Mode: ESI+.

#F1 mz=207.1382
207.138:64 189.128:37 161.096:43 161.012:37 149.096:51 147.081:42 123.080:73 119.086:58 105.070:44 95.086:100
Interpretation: The ion is C13H19O2+. (p = 1.00). It comes off at 522 s.
Assigned peaks: m/z 207.138 C13H19O2+ precursor; m/z 189.128 C13H17O+ (H2O lost); m/z 161.096 C11H13O+ (C2H6O lost); m/z 149.096 C10H13O+ (C3H6O lost); m/z 147.081 C10H11O+ (C3H8O lost); m/z 123.080 C8H11O+ (C5H8O lost); m/z 119.086 C9H11+ (C4H8O2 lost); m/z 105.070 C8H9+; m/z 95.086 C7H11+
Ranked candidates for C13H18O2 [M+H]+: 4-Oxo-b-ionone, CC(=O)C=CC1=C(C)C(=O)CCC1(C)C: 8%; 3,5,5-trimethyl-4-[(E)-3-oxobut-1-enyl]cyclohex-2-en-1-one, CC(=O)C=CC1C(C)=CC(=O)CC1(C)C: 5%; something else: 87%

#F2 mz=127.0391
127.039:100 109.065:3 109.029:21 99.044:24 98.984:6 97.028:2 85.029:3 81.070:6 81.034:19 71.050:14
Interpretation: The ion is C6H7O3+. (p = 1.00). It comes off at 518 s.
Assigned peaks: m/z 127.039 C6H7O3+ precursor; m/z 109.029 C6H5O2+ (H2O lost); m/z 99.044 C5H7O2+ (CO lost); m/z 97.028 C5H5O2+ (CH2O lost); m/z 85.029 C4H5O2+ (C2H2O lost); m/z 81.034 C5H5O+ (CH2O2 lost); m/z 71.050 C4H7O+ (C2O2 lost)

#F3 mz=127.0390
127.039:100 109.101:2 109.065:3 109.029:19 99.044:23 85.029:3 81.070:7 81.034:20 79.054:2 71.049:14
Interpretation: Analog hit: 3,4-dihydroxyphenylglycol | OCC(O)c1ccc(O)c(O)c1 | [M+H-H2O]+ | delta -26.0157 | -C2H2. Ion formula C6H7O3+. Treat the relationship as a lead only. It comes off at 527 s.
Assigned peaks: m/z 127.039 C6H7O3+ precursor; m/z 109.029 C6H5O2+ (H2O lost); m/z 99.044 C5H7O2+ (CO lost); m/z 85.029 C4H5O2+ (C2H2O lost); m/z 81.034 C5H5O+ (CH2O2 lost); m/z 71.049 C4H7O+ (C2O2 lost)

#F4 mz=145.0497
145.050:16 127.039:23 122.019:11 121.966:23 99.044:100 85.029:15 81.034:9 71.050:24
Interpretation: The ion is C6H9O4+. (p = 1.00). It comes off at 520 s.
Assigned peaks: m/z 145.050 C6H9O4+ precursor; m/z 127.039 C6H7O3+ (H2O lost); m/z 99.044 C5H7O2+ (CH2O2 lost); m/z 85.029 C4H5O2+ (C2H4O2 lost); m/z 81.034 C5H5O+ (CH2O2 + H2O lost); m/z 71.050 C4H7O+ (C2H2O3 lost)

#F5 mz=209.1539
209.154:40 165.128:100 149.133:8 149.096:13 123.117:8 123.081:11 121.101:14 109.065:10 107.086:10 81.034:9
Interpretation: The ion is C13H21O2+. (p = 1.00). It comes off at 521 s.
Assigned peaks: m/z 209.154 C13H21O2+ precursor; m/z 165.128 C11H17O+ (C2H4O lost); m/z 149.133 C11H17+ (C2H4O2 lost); m/z 149.096 C10H13O+ (C3H8O lost); m/z 123.117 C9H15+ (C4H6O2 lost); m/z 123.081 C8H11O+ (C5H10O lost); m/z 121.101 C9H13+ (C4H8O2 lost); m/z 109.065 C7H9O+; m/z 107.086 C8H11+; m/z 81.034 C5H5O+

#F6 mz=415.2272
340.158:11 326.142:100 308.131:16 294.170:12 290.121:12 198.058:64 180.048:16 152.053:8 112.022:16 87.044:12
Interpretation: Not annotated. It comes off at 523 s.

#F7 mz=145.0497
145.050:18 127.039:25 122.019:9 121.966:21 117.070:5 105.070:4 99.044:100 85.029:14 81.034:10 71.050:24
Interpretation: The ion is C6H9O4+. (p = 1.00). It comes off at 528 s.
Assigned peaks: m/z 145.050 C6H9O4+ precursor; m/z 127.039 C6H7O3+ (H2O lost); m/z 99.044 C5H7O2+ (CH2O2 lost); m/z 85.029 C4H5O2+ (C2H4O2 lost); m/z 81.034 C5H5O+ (CH2O2 + H2O lost); m/z 71.050 C4H7O+ (C2H2O3 lost)

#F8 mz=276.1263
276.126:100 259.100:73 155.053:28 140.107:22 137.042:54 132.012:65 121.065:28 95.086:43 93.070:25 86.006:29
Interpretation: The ion is C12H22NO4S+. Likely class: Carboxylic acids and derivatives. (p = 0.99). It comes off at 525 s.
Assigned peaks: m/z 276.126 C12H22NO4S+ precursor; m/z 259.100 C12H19O4S+ (NH3 lost); m/z 155.053 C8H11OS+; m/z 140.107 C8H14NO+; m/z 137.042 C8H9S+; m/z 132.012 C4H6NO2S+; m/z 121.065 C8H9O+; m/z 95.086 C7H11+; m/z 93.070 C7H9+; m/z 86.006 C3H4NS+

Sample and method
Sample origin: Solanum lycopersicum
Acquired on: Q Exactive
Run details: material: Placenta; method: Scherzo column, positive ESI, Q Exactive; extract: methanol-water (1:1)
Study: Tomato Endophyte Positive Mode
